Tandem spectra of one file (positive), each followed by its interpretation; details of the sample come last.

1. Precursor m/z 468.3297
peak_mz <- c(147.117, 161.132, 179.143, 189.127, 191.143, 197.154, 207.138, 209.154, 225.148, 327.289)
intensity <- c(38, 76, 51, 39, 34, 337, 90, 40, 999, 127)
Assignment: No annotation. It comes off at 6.7 min.

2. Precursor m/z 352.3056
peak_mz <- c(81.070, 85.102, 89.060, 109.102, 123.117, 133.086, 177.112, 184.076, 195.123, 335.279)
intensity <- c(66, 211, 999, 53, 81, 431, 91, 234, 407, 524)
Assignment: C18H42NO5+; most likely C18H38O5 as [M+NH4]+. No structure assigned. Likely class: Organooxygen compounds. It comes off at 6.7 min.
Possible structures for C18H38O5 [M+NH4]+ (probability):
  0.37 2-[2-[2-(2-decoxyethoxy)ethoxy]ethoxy]ethanol, CCCCCCCCCCOCCOCCOCCOCCO
  0.05 2-[2-[2-[2-(8-methylnonoxy)ethoxy]ethoxy]ethoxy]ethanol, CC(C)CCCCCCCOCCOCCOCCOCCO
  0.58 not listed
Peaks:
  81.070 C6H9+
  85.102 C6H13+
  109.102 C8H13+
  123.117 C9H15+
  195.123 C8H19O5+
  335.279 C18H39O5+ (loss of NH3)

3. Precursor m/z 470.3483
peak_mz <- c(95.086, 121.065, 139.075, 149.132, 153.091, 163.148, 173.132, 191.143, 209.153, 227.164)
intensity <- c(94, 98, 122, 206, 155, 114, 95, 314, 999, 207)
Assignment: C26H48NO6+; most likely C26H44O6 as [M+NH4]+. No structure assigned. It comes off at 6.6 min.
Peaks:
  95.086 C7H11+
  121.065 C8H9O+
  139.075 C8H11O2+
  149.132 C11H17+
  153.091 C9H13O2+
  163.148 C12H19+
  173.132 C13H17+
  191.143 C13H19O+
  209.153 C13H21O2+
  227.164 C13H23O3+

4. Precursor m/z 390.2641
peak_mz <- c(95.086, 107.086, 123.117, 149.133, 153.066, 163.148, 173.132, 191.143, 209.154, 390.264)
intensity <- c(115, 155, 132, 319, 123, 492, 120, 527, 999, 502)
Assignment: Ion formula C23H36NO4+; adduct and structure open. It comes off at 6.7 min.
Peaks:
  95.086 C7H11+
  107.086 C8H11+
  123.117 C9H15+
  149.133 C11H17+
  163.148 C12H19+
  173.132 C13H17+
  191.143 C13H19O+
  209.154 C13H21O2+
  390.264 C23H36NO4+ (precursor)

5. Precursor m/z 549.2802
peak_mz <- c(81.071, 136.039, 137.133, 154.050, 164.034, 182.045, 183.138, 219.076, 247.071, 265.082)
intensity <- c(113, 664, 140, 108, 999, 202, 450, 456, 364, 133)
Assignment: Level 2: Antimycin A | C28H40N2O9 | [M+H]+ | CCCCCCC1C(=O)OC(C)C(NC(=O)c2cccc(NC=O)c2O)C(=O)OC(C)C1OC(=O)CC(C)C. (Organic acids and derivatives / Carboxylic acids and derivatives). It comes off at 6.7 min.
Peaks:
  81.071 C6H9+
  136.039 C7H6NO2+ (piece *c1cccc(NC=O)c1O)
  137.133 C10H17+
  154.050 C7H8NO3+
  164.034 C8H6NO3+ (piece *C(=O)c1cccc(NC=O)c1O)
  182.045 C8H8NO4+
  183.138 C11H19O2+
  219.076 C11H11N2O3+
  247.071 C12H11N2O4+
  265.082 C12H13N2O5+

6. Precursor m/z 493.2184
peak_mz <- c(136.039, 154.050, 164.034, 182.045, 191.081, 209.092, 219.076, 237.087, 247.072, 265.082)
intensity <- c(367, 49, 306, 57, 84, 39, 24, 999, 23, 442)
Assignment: Ion formula C24H33N2O9+; adduct and structure open. Likely class: Benzene and substituted derivatives. It comes off at 6.6 min.
Peaks:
  136.039 C7H6NO2+
  154.050 C7H8NO3+
  164.034 C8H6NO3+
  182.045 C8H8NO4+
  191.081 C10H11N2O2+
  237.087 C11H13N2O4+
  265.082 C12H13N2O5+

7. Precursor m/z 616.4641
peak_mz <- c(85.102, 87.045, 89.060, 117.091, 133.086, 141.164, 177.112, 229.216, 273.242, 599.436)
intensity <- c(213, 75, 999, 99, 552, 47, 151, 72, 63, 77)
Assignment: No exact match. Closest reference: Polidocanol, CCCCCCCCCCCCOCCOCCOCCOCCOCCOCCOCCOCCOCCO ([M+NH4]+ 600.4681), shifted by +15.9949 (+O). 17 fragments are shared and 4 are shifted. So [M+NH4]+ of C30H62O11. Reads as an extra oxygen (hydroxylated or oxidized form). The link is tentative. It comes off at 6.6 min.
Peaks:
  85.102 C6H13+
  87.045 C4H7O2+
  89.060 C4H9O2+
  117.091 C6H13O2+
  133.086 C6H13O3+
  177.112 C8H17O4+
  229.216 C14H29O2+
  273.242 C16H33O3+
  599.436 C30H63O11+ (loss of NH3)

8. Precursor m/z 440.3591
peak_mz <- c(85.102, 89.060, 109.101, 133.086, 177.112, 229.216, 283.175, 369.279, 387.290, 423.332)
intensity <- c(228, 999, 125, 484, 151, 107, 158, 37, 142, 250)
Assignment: C22H50NO7+; most likely C22H46O7 as [M+NH4]+. No structure assigned. Likely class: Organooxygen compounds. It comes off at 6.7 min.
Possible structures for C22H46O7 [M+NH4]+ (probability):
  0.45 CCCCCCCCCCOCCOCCOCCOCCOCCOCCO
  0.06 CC(C)CCCCCCCOCCOCCOCCOCCOCCOCCO
  0.49 not listed
Peaks:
  85.102 C6H13+
  89.060 C4H9O2+
  109.101 C8H13+
  133.086 C6H13O3+
  177.112 C8H17O4+
  229.216 C14H29O2+
  283.175 C12H27O7+
  423.332 C22H47O7+ (loss of NH3)

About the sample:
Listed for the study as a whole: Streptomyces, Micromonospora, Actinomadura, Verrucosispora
Acquired on: Q Exactive
Preparation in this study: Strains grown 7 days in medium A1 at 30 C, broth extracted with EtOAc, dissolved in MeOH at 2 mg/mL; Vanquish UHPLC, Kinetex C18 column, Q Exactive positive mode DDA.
Material: bacterial culture crude extract
Method: Q Exactive, C18, positive mode
Extract: ethyl acetate
Medium: medium A1
Strain: PTE-036
Time: 7 days
Project: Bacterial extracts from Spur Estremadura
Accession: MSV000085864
